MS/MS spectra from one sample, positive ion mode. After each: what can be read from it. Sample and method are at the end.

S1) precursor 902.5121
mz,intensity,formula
61.0289,13,C2H5O2+
69.0340,17,C4H5O+
70.0656,20,C4H8N+
81.0340,11,C5H5O+
81.0702,11,C6H9+
85.0286,100,C4H5O2+
91.0392,19,C3H7O3+
97.0287,38,C5H5O2+
121.1009,10,C9H13+
126.1280,21,C8H16N+
127.0392,35,C6H7O3+
145.0498,45,C6H9O4+
145.1021,10,C11H13+
147.1172,23,C11H15+
159.1174,15,C12H15+
161.1328,34,C12H17+
255.2113,55,C19H27+
273.2214,13,C19H29O+
Result: C45H76NO17+; most likely C45H75NO17 as [M+H]+. No structure assigned. Class: Steroids and steroid derivatives. Confidence 0.97. Retention time: 6.5 min.
Chance of each structure for C45H75NO17 [M+H]+: CC1CCC2(NC1)OC1CC3C4CCC5CC(OC6OC(CO)C(OC7OC(CO)C(O)C(O)C7OC7OC(CO)C(O)C(O)C7O)C(O)C6O)CCC5(C)C4CCC3(C)C1C2C: 21%; CC1CCC2(NC1)OC1CC3C4CCC5CC(OC6OC(CO)C(O)C(OC7OC(CO)C(O)C(O)C7O)C6OC6OC(CO)C(O)C(O)C6O)CCC5(C)C4CCC3(C)C1C2C (in silico): 5%; CC1CCC2(NC1)OC1CC3C4CCC5(C)CCC(OC6OC(CO)C(OC7OC(CO)C(O)C(O)C7OC7OC(CO)C(O)C(O)C7O)C(O)C6O)CC5C4CCC3(C)C1C2C: 3%; something else: 71%

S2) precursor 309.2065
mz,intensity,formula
57.0341,26,C3H5O+
67.0547,44,C5H7+
79.0546,64,C6H7+
81.0702,40,C6H9+
93.0701,92,C7H9+
97.1013,36,C7H13+
99.0806,31,C6H11O+
107.0856,34,C8H11+
109.1015,28,C8H13+
113.0598,90,C6H9O2+
119.0858,27,C9H11+
121.1013,39,C9H13+
123.0806,27,C8H11O+
125.0962,42,C8H13O+
147.0443,91,
273.1852,45,
291.1959,100,C18H27O3+
309.2064,41,C18H29O4+ (precursor)
Result: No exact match. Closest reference: FA 18:3;O2 ([M+H-H2O]+ 293.2111), shifted by +15.9949 (+O). That gives C18H29O4+. Most simply an extra oxygen (hydroxylated or oxidized form), position undetermined. The link is tentative. Retention time: 6.5 min.

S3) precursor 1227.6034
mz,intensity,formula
61.0290,12,C2H5O2+
69.0339,12,C4H5O+
69.0704,7,C5H9+
85.0287,100,C4H5O2+
91.0392,17,C3H7O3+
97.0286,30,C5H5O2+
109.0288,7,C6H5O2+
109.0651,18,C7H9O+
115.0756,9,C6H11O2+
127.0392,45,C6H7O3+
145.0498,53,C6H9O4+
161.1330,14,C12H17+
163.0603,22,C6H11O5+
167.1069,13,C10H15O2+
255.2114,41,C19H27+
273.2217,60,C19H29O+
325.1133,7,C12H21O10+
417.3371,20,C27H45O3+
Result: The ion is C57H95O28+. Class: Steroids and steroid derivatives. Confidence 0.97. Retention time: 6.6 min.

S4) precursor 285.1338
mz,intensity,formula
81.0702,8,C6H9+
95.0857,17,C7H11+
105.0701,7,C8H9+
123.0806,14,C8H11O+
125.0235,19,C6H5O3+
127.0392,10,C6H7O3+
133.1014,8,C10H13+
139.0392,61,C7H7O3+
143.0342,15,C6H7O4+
153.0185,15,C7H5O4+
161.0963,9,C11H13O+
165.0548,19,C9H9O3+
189.0909,8,C12H13O2+
203.1069,12,C13H15O2+
221.1176,32,C13H17O3+
231.1021,12,C14H15O3+
249.1126,100,C14H17O4+
267.1232,48,C14H19O5+
Result: The ion is C14H21O6+. Confidence 1.00. Retention time: 6.6 min.

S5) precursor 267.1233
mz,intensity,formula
55.0185,7,C3H3O+
67.0547,6,C5H7+
81.0701,10,C6H9+
93.0701,6,C7H9+
95.0857,13,C7H11+
101.0234,6,C4H5O3+
105.0700,6,C8H9+
113.0237,7,C5H5O3+
119.0857,5,C9H11+
123.0806,6,C8H11O+
139.0392,100,C7H7O3+
153.0186,14,C7H5O4+
165.0551,6,C9H9O3+
203.1067,6,C13H15O2+
221.1174,31,C13H17O3+
231.1017,9,C14H15O3+
249.1127,59,C14H17O4+
267.1235,35,C14H19O5+ (precursor)
Result: The ion is C14H19O5+. Confidence 1.00. Retention time: 6.6 min.

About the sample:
MS platform: Q Exactive
Material: Tomato
Method: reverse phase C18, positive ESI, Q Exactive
Extract: methanol-water 1:1
Dataset: Burger ingredients common human diet
